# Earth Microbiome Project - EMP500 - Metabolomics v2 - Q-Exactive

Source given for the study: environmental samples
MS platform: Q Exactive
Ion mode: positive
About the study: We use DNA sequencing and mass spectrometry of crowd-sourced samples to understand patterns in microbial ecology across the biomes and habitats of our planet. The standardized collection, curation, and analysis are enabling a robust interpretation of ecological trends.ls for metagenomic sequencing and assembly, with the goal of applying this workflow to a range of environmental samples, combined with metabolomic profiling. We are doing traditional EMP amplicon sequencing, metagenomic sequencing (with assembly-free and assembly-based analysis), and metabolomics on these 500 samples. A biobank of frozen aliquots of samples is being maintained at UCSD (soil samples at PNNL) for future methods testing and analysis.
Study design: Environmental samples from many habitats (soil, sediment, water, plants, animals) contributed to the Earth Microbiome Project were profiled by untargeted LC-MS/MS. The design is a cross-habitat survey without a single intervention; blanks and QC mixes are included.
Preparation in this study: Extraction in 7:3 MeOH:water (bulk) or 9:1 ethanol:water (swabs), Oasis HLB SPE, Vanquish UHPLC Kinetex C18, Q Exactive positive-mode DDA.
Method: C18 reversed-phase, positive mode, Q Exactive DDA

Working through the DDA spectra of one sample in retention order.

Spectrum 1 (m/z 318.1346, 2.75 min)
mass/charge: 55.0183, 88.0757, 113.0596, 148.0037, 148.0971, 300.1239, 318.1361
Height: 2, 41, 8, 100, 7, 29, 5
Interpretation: C12H25NNaO5S+; most likely C12H25NO5S as [M+Na]+. No structure assigned. Class: Fatty Acyls. This ion alone may not settle the call.
Peak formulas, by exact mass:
- 88.0757 C4H10NO+
- 113.0596 C6H9O2+
- 148.0971 C6H14NO3+
- 300.1239 C12H23NNaO4S+ (loss of H2O)
- 318.1361 C12H25NNaO5S+ (precursor)

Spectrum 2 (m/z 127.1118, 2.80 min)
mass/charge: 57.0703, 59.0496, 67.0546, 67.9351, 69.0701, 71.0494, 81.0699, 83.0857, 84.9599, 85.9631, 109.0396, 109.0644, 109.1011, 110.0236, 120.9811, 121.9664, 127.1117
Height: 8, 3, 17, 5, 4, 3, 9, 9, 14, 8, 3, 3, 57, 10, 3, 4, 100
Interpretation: The ion is C8H15O+.
Candidates, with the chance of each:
- 0.10 sulcatone, CC(=O)CCC=C(C)C as [M+H]+
- 0.06 3,5-dimethylcyclohexanone, CC1CC(=O)CC(C)C1 as [M+H]+
- 0.05 3,3-dimethylcyclohexan-1-one, CC1(C)CCCC(=O)C1 as [M+H]+
- 0.04 1,2,2-trimethylcyclopentane-1,3-diol, CC1(O)CCC(O)C1(C)C as [M+H-H2O]+
- 0.03 3,4,5-trimethylcyclopentane-1,2-diol, CC1C(C)C(O)C(O)C1C as [M+H-H2O]+
- 0.72 not listed
Peak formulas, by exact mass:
- 57.0703 C4H9+ (loss of C4H6O)
- 59.0496 C3H7O+ (loss of C5H8)
- 67.0546 C5H7+ (loss of C3H8O)
- 69.0701 C5H9+ (loss of C3H6O)
- 71.0494 C4H7O+ (loss of C4H8)
- 81.0699 C6H9+ (loss of C2H6O)
- 83.0857 C6H11+ (loss of C2H4O)
- 109.1011 C8H13+ (loss of H2O)
- 127.1117 C8H15O+ (precursor)

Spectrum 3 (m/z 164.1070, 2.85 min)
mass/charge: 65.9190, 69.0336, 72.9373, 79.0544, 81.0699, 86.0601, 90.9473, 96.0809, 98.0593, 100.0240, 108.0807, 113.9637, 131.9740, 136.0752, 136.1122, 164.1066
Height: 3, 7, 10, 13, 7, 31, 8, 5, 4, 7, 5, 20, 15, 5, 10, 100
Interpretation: The ion is C10H14NO+.
Peak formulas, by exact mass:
- 69.0336 C4H5O+ (loss of C6H9N)
- 79.0544 C6H7+ (loss of C4H7NO)
- 81.0699 C6H9+ (loss of C4H5NO)
- 86.0601 C4H8NO+ (loss of C6H6)
- 96.0809 C6H10N+ (loss of C4H4O)
- 98.0593 C5H8NO+ (loss of C5H6)
- 108.0807 C7H10N+ (loss of C3H4O)
- 136.0752 C8H10NO+ (loss of C2H4)
- 136.1122 C9H14N+ (loss of CO)
- 164.1066 C10H14NO+ (precursor)

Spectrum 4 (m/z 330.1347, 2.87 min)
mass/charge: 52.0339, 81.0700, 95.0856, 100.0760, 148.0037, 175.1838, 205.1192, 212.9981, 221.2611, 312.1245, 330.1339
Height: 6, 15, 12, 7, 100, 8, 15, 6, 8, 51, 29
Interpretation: C13H25NNaO5S+; most likely C13H25NO5S as [M+Na]+. No structure assigned.
Peak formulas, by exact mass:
- 81.0700 C6H9+
- 95.0856 C7H11+
- 100.0760 C5H10NO+
- 205.1192 C11H18NaO2+
- 312.1245 C13H23NNaO4S+ (loss of H2O)
- 330.1339 C13H25NNaO5S+ (precursor)

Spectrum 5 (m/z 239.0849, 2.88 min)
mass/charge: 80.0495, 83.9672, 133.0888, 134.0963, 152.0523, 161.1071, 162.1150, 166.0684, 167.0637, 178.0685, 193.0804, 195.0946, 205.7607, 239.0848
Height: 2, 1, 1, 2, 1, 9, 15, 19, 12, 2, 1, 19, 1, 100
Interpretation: The ion is C11H15N2O2S+.
Peak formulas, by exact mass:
- 80.0495 C5H6N+
- 134.0963 C9H12N+
- 152.0523 C8H10NS+ (loss of C3H5NO2)
- 161.1071 C10H13N2+ (loss of CH2O2S)
- 162.1150 C10H14N2+•
- 166.0684 C9H12NS+ (loss of C2H3NO2)
- 167.0637 C8H11N2S+ (loss of C3H4O2)
- 178.0685 C10H12NS+ (loss of CH3NO2)
- 195.0946 C10H15N2S+ (loss of CO2)
- 239.0848 C11H15N2O2S+ (precursor)

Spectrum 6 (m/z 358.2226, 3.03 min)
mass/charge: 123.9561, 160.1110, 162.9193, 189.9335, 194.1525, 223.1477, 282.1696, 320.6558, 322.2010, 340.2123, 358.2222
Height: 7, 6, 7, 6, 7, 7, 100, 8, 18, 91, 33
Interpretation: Tentative composition C18H32NO6+.
Peak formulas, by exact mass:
- 223.1477 C17H19+
- 282.1696 C15H24NO4+ (loss of C3H8O2)
- 322.2010 C18H28NO4+ (loss of 2 H2O)
- 340.2123 C18H30NO5+ (loss of H2O)
- 358.2222 C18H32NO6+ (precursor)

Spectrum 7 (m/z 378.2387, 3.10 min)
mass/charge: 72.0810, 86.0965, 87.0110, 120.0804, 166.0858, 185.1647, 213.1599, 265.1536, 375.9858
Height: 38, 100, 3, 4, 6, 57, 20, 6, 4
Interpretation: C20H32N3O4+; most likely C20H31N3O4 as [M+H]+. No structure assigned. Class: Polypeptides.
Candidates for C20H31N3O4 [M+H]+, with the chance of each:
- 0.44 Ile-Val-Phe, CCC(C)C(N)C(=O)NC(C(=O)NC(Cc1ccccc1)C(=O)O)C(C)C
- 0.04 Leu-Val-Phe, CC(C)CC(N)C(=O)NC(C(=O)NC(Cc1ccccc1)C(=O)O)C(C)C
- 0.03 Val-Ile-Phe, CCC(C)C(NC(=O)C(N)C(C)C)C(=O)NC(Cc1ccccc1)C(=O)O
- 0.49 not listed
Peak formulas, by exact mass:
- 72.0810 C4H10N+
- 86.0965 C5H12N+
- 166.0858 C9H12NO2+
- 185.1647 C10H21N2O+
- 213.1599 C11H21N2O2+
- 265.1536 C14H21N2O3+

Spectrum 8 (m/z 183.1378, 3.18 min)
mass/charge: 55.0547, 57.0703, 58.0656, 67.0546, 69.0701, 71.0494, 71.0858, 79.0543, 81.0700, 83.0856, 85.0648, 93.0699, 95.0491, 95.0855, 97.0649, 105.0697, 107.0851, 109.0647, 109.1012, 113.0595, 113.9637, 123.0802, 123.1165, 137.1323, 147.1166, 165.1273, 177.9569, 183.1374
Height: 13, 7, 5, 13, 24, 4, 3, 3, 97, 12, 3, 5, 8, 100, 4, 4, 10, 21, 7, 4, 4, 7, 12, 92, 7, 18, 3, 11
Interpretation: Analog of FA 9:2; mass difference +28.0313, +C2H4. (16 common, 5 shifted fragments) Ion C11H19O2+, neutral C11H18O2. Suggests C2H4 more (chain two carbons longer, or two methyls). The link is tentative.
Peak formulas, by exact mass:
- 55.0547 C4H7+
- 57.0703 C4H9+
- 67.0546 C5H7+
- 69.0701 C5H9+
- 71.0494 C4H7O+
- 79.0543 C6H7+
- 81.0700 C6H9+
- 83.0856 C6H11+
- 85.0648 C5H9O+ (loss of C6H10O)
- 93.0699 C7H9+ (loss of C4H10O2)
- 95.0491 C6H7O+ (loss of C5H12O)
- 95.0855 C7H11+ (loss of C4H8O2)
- 97.0649 C6H9O+ (loss of C5H10O)
- 107.0851 C8H11+ (loss of C3H8O2)
- 109.0647 C7H9O+ (loss of C4H10O)
- 109.1012 C8H13+ (loss of C3H6O2)
- 113.0595 C6H9O2+ (loss of C5H10)
- 123.0802 C8H11O+ (loss of C3H8O)
- 137.1323 C10H17+ (loss of CH2O2)
- 147.1166 C11H15+ (loss of 2 H2O)
- 165.1273 C11H17O+ (loss of H2O)
- 183.1374 C11H19O2+ (precursor)

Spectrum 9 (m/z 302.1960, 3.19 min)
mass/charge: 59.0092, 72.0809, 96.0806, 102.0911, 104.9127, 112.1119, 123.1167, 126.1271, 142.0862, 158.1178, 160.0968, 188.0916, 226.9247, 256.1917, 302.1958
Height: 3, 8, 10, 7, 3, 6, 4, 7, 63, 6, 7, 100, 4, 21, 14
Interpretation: C15H28NO5+; most likely C15H27NO5 as [M+H]+. No structure assigned. Class: Carboxylic acids and derivatives.
Peak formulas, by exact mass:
- 72.0809 C4H10N+
- 96.0806 C6H10N+
- 102.0911 C5H12NO+
- 112.1119 C7H14N+
- 126.1271 C8H16N+
- 142.0862 C7H12NO2+
- 158.1178 C8H16NO2+
- 160.0968 C7H14NO3+
- 188.0916 C8H14NO4+
- 302.1958 C15H28NO5+ (precursor)

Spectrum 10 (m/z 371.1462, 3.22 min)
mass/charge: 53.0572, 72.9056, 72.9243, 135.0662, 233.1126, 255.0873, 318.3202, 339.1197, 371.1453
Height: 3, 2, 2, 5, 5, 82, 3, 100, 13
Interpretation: The ion is C19H24NaO6+. This ion alone may not settle the call.
Peak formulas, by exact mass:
- 339.1197 C18H20NaO5+ (loss of CH4O)
- 371.1453 C19H24NaO6+ (precursor)

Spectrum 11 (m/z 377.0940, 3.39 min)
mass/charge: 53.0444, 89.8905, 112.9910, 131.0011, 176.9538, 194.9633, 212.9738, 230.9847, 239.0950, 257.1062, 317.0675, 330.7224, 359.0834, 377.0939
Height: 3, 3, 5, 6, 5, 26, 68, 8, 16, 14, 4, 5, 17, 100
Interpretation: Unassigned.

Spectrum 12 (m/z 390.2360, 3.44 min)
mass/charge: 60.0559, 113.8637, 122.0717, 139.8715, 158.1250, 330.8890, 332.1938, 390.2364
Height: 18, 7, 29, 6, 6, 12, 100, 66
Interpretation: No annotation.
